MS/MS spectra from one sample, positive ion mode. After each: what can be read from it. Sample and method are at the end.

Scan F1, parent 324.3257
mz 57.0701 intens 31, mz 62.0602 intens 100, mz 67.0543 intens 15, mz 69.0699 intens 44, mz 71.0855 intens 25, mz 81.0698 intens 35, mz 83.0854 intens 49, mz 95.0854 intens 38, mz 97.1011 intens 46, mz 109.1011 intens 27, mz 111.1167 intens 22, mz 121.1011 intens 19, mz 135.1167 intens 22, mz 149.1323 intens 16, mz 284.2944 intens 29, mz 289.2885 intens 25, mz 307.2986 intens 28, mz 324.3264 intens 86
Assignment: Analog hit: FA 18:1 amide | [M+H]+ | delta +42.0470 | +C3H6. Likely C21H41NO, observed as [M+H]+. Reads as C3H6 more (longer chain). The formula is firmer than the structure. Eluted at 8.9 min.
Fragment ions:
m/z 57.0701 C4H9+
m/z 67.0543 C5H7+
m/z 69.0699 C5H9+
m/z 71.0855 C5H11+
m/z 81.0698 C6H9+
m/z 83.0854 C6H11+
m/z 95.0854 C7H11+
m/z 97.1011 C7H13+
m/z 109.1011 C8H13+
m/z 111.1167 C8H15+
m/z 135.1167 C10H15+ (loss of C11H27NO)
m/z 149.1323 C11H17+ (loss of C10H25NO)
m/z 289.2885 C21H37+ (loss of H2O + NH3)
m/z 307.2986 C21H39O+ (loss of NH3)
m/z 324.3264 C21H42NO+ (precursor)

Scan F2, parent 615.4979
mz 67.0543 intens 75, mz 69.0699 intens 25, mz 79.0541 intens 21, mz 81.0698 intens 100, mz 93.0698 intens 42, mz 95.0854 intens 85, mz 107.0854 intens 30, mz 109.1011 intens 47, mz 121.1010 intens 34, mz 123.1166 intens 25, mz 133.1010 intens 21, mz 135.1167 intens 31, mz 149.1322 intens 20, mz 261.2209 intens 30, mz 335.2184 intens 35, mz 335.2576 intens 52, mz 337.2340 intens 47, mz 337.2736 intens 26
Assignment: The ion is C39H67O5+. Class: Glycerolipids. Confidence 0.99. Eluted at 9.0 min.
Fragment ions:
m/z 67.0543 C5H7+
m/z 69.0699 C5H9+
m/z 79.0541 C6H7+
m/z 81.0698 C6H9+
m/z 93.0698 C7H9+
m/z 95.0854 C7H11+
m/z 107.0854 C8H11+
m/z 109.1011 C8H13+
m/z 123.1166 C9H15+
m/z 133.1010 C10H13+
m/z 135.1167 C10H15+
m/z 149.1322 C11H17+
m/z 261.2209 C18H29O+
m/z 335.2576 C21H35O3+
m/z 337.2736 C21H37O3+

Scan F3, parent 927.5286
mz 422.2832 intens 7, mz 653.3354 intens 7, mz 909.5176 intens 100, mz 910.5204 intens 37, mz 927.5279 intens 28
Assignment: No annotation. Eluted at 9.0 min.

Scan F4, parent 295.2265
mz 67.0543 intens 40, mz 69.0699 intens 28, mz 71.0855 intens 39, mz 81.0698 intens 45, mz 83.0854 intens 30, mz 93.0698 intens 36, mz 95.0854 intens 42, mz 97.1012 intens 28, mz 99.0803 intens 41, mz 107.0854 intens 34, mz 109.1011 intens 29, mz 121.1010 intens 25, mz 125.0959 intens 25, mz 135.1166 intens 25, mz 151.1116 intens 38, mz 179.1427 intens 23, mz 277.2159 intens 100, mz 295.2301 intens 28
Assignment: The ion is C18H31O3+. Confidence 1.00. Eluted at 9.0 min.
Fragment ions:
m/z 67.0543 C5H7+
m/z 69.0699 C5H9+
m/z 71.0855 C5H11+
m/z 81.0698 C6H9+
m/z 83.0854 C6H11+
m/z 93.0698 C7H9+
m/z 95.0854 C7H11+
m/z 97.1012 C7H13+ (loss of C11H18O3)
m/z 99.0803 C6H11O+ (loss of C12H20O2)
m/z 107.0854 C8H11+ (loss of C10H20O3)
m/z 109.1011 C8H13+ (loss of C10H18O3)
m/z 125.0959 C8H13O+ (loss of C10H18O2)
m/z 135.1166 C10H15+ (loss of C8H16O3)
m/z 151.1116 C10H15O+ (loss of C8H16O2)
m/z 179.1427 C12H19O+ (loss of C6H12O2)
m/z 277.2159 C18H29O2+ (loss of H2O)

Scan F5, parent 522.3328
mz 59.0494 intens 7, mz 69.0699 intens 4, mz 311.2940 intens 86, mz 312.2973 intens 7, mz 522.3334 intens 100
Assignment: Not annotated. Eluted at 9.0 min.

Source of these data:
Organism or sample type: Alternaria
Acquired on: Q Exactive
Study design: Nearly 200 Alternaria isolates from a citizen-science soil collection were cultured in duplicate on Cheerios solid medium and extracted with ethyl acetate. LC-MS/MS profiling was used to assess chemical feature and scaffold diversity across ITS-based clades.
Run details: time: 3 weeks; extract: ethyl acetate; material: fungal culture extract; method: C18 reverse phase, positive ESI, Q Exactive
Data set: Chemical and Genetic Fungal Diversity
MassIVE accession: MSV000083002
